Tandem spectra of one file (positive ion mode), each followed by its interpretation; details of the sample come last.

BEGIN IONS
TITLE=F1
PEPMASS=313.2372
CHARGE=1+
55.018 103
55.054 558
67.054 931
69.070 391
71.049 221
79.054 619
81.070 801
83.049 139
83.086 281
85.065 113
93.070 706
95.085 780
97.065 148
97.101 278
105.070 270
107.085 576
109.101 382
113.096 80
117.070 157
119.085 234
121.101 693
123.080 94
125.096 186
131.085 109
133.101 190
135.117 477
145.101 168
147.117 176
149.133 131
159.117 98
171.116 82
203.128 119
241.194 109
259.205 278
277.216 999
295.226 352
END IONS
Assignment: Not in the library, but it fragments like FA 18:2;O offset by +15.9949 = +O. Formula C18H32O4, [M+H]+. Probably an extra oxygen (hydroxylated or oxidized form); the site is not known. The scaffold is a hypothesis. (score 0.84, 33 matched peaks). Observed at 289 s.
Assigned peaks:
  55.018 = C3H3O+
  55.054 = C4H7+
  67.054 = C5H7+
  69.070 = C5H9+
  71.049 = C4H7O+
  79.054 = C6H7+
  81.070 = C6H9+
  83.049 = C5H7O+
  83.086 = C6H11+
  85.065 = C5H9O+
  93.070 = C7H9+
  95.085 = C7H11+
  97.065 = C6H9O+
  97.101 = C7H13+
  105.070 = C8H9+
  107.085 = C8H11+
  109.101 = C8H13+
  113.096 = C7H13O+
  119.085 = C9H11+
  123.080 = C8H11O+
  125.096 = C8H13O+
  131.085 = C10H11+
  133.101 = C10H13+
  135.117 = C10H15+
  145.101 = C11H13+
  147.117 = C11H15+
  149.133 = C11H17+
  159.117 = C12H15+
  259.205 = C18H27O+ (loss of 3 H2O)
  277.216 = C18H29O2+ (loss of 2 H2O)
  295.226 = C18H31O3+ (loss of H2O)

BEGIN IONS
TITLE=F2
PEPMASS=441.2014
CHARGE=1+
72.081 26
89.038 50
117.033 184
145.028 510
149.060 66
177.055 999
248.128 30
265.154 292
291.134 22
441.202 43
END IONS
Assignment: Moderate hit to Diferuloyl putrescine, COc1cc(C=CC(=O)NCCCCNC(=O)C=Cc2ccc(O)c(OC)c2)ccc1O; C24H28N2O6 as [M+H]+. The formula is firmer than the structure. (Benzenoids > Phenols). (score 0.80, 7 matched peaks). Observed at 291 s.
Assigned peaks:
  117.033 = C8H5O+
  145.028 = C9H5O2+
  149.060 = C9H9O2+
  177.055 = C10H9O3+
  248.128 = C14H18NO3+
  265.154 = C14H21N2O3+
  291.134 = C15H19N2O4+
  441.202 = precursor

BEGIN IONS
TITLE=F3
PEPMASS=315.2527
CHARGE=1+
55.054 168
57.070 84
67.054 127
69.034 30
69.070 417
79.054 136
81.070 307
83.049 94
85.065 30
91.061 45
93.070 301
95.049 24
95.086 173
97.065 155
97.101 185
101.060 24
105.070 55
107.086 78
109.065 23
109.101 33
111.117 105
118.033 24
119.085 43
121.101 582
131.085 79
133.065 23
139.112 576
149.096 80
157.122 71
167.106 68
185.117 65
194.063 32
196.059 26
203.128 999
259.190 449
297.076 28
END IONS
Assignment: Neutral formula C18H34O4 ([M+H]+); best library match Dibutyl sebacate, SMILES CCCCOC(=O)CCCCCCCCC(=O)OCCCC. (Lipids and lipid-like molecules / Fatty Acyls). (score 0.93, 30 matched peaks). Observed at 291 s.
Assigned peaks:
  55.054 = C4H7+
  57.070 = C4H9+ (piece *CCCC)
  67.054 = C5H7+
  69.034 = C4H5O+
  69.070 = C5H9+
  79.054 = C6H7+
  81.070 = C6H9+
  83.049 = C5H7O+
  85.065 = C5H9O+
  93.070 = C7H9+
  95.049 = C6H7O+
  95.086 = C7H11+
  97.065 = C6H9O+
  97.101 = C7H13+
  101.060 = C5H9O2+ (piece *C(=O)OCCCC)
  105.070 = C8H9+
  107.086 = C8H11+
  109.101 = C8H13+
  111.117 = C8H15+
  119.085 = C9H11+
  131.085 = C10H11+
  139.112 = C9H15O+
  149.096 = C10H13O+
  157.122 = C9H17O2+ (piece *CCCCC(=O)OCCCC)
  167.106 = C10H15O2+
  185.117 = C10H17O3+
  203.128 = C10H19O4+
  259.190 = C14H27O4+ (piece *OC(=O)CCCCCCCCC(=O)OCCCC)

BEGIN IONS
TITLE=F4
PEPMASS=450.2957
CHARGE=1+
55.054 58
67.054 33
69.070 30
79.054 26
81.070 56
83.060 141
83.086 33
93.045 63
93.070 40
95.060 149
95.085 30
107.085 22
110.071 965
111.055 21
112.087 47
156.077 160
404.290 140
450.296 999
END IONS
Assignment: Ion C24H40N3O5+, likely [M+H]+ of C24H39N3O5; structure open. Likely class: Carboxylic acids and derivatives. Observed at 291 s.
Assigned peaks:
  55.054 = C4H7+
  81.070 = C6H9+
  83.060 = C4H7N2+
  93.045 = C5H5N2+
  93.070 = C7H9+
  95.060 = C5H7N2+
  110.071 = C5H8N3+
  112.087 = C5H10N3+
  156.077 = C6H10N3O2+
  404.290 = C23H38N3O3+ (loss of CH2O2)
  450.296 = precursor

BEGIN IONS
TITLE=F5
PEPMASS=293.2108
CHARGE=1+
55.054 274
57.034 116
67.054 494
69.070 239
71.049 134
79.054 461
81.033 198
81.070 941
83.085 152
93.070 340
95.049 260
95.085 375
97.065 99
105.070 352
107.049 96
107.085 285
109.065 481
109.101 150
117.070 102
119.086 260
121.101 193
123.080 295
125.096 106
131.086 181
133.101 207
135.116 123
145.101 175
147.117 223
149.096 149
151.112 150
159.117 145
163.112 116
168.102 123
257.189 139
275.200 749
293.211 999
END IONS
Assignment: Ion formula C18H29O3+; adduct and structure open. Likely class: Fatty Acyls. Observed at 292 s.
Assigned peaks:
  55.054 = C4H7+
  57.034 = C3H5O+
  67.054 = C5H7+
  69.070 = C5H9+
  71.049 = C4H7O+
  79.054 = C6H7+
  81.033 = C5H5O+
  81.070 = C6H9+
  83.085 = C6H11+
  93.070 = C7H9+
  95.049 = C6H7O+
  95.085 = C7H11+
  97.065 = C6H9O+
  105.070 = C8H9+
  107.049 = C7H7O+
  107.085 = C8H11+
  109.065 = C7H9O+
  109.101 = C8H13+
  117.070 = C9H9+
  119.086 = C9H11+
  123.080 = C8H11O+
  125.096 = C8H13O+
  131.086 = C10H11+
  133.101 = C10H13+
  135.116 = C10H15+
  145.101 = C11H13+
  147.117 = C11H15+
  149.096 = C10H13O+
  151.112 = C10H15O+
  159.117 = C12H15+
  163.112 = C11H15O+
  257.189 = C18H25O+ (loss of 2 H2O)
  275.200 = C18H27O2+ (loss of H2O)
  293.211 = precursor

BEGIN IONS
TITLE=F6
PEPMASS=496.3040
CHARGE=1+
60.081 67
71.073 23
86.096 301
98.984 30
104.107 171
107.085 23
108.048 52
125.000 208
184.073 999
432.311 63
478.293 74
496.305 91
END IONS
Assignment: Lipid PC 15:0 (C23H46NO8P, [M+H]+); chains and positions are not fixed. Observed at 292 s.
Assigned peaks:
  60.081 = C3H10N+
  86.096 = C5H12N+
  104.107 = C5H14NO+
  125.000 = C2H6O4P+
  184.073 = C5H15NO4P+
  478.293 = C23H45NO7P+ (loss of H2O)
  496.305 = precursor

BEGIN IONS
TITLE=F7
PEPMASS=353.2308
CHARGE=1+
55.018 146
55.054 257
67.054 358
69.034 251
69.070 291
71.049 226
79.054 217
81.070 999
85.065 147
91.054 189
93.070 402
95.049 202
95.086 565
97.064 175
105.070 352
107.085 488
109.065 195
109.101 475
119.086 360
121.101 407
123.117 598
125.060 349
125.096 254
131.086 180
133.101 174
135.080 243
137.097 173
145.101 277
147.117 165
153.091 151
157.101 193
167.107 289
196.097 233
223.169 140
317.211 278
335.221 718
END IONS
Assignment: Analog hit: Sterebin A | CC(=O)C=CC1C(C)(O)C(O)C(O)C2C(C)(C)CCCC21C | [M+H]+ | delta +42.0106 | +C2H2O. So [M+H]+ of C20H32O5. The scaffold is a hypothesis. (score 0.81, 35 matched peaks). Observed at 293 s.
Assigned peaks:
  55.018 = C3H3O+
  55.054 = C4H7+
  67.054 = C5H7+
  69.034 = C4H5O+
  69.070 = C5H9+
  71.049 = C4H7O+
  79.054 = C6H7+
  81.070 = C6H9+
  85.065 = C5H9O+
  91.054 = C7H7+
  93.070 = C7H9+
  95.049 = C6H7O+
  95.086 = C7H11+
  97.064 = C6H9O+
  105.070 = C8H9+
  107.085 = C8H11+
  109.065 = C7H9O+
  109.101 = C8H13+
  119.086 = C9H11+
  123.117 = C9H15+
  125.060 = C7H9O2+
  125.096 = C8H13O+
  131.086 = C10H11+
  133.101 = C10H13+
  135.080 = C9H11O+
  137.097 = C9H13O+
  145.101 = C11H13+
  147.117 = C11H15+
  153.091 = C9H13O2+
  157.101 = C12H13+
  167.107 = C10H15O2+

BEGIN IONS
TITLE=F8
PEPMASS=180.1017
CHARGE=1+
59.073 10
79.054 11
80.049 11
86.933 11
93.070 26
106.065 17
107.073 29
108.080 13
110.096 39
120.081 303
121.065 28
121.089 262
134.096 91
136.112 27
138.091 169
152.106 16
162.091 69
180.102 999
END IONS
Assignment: Ion formula C10H14NO2+; adduct and structure open. Likely class: Pyridines and derivatives. May be an in-source fragment. Observed at 294 s.
Assigned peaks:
  93.070 = C7H9+ (loss of C3H5NO2)
  106.065 = C7H8N+ (loss of C3H6O2)
  108.080 = C7H10N+ (loss of C3H4O2)
  110.096 = C7H12N+ (loss of C3H2O2)
  120.081 = C8H10N+ (loss of C2H4O2)
  121.065 = C8H9O+ (loss of C2H5NO)
  134.096 = C9H12N+ (loss of CH2O2)
  136.112 = C9H14N+ (loss of CO2)
  138.091 = C8H12NO+ (loss of C2H2O)
  152.106 = C9H14NO+ (loss of CO)
  162.091 = C10H12NO+ (loss of H2O)
  180.102 = precursor

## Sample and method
Sample origin: Mus musculus
Mass spectrometer: Q Exactive
Extract: 70% methanol
Material: feces
Genotype: Baat knockout
Project: BAAT knockout mouse metabolome
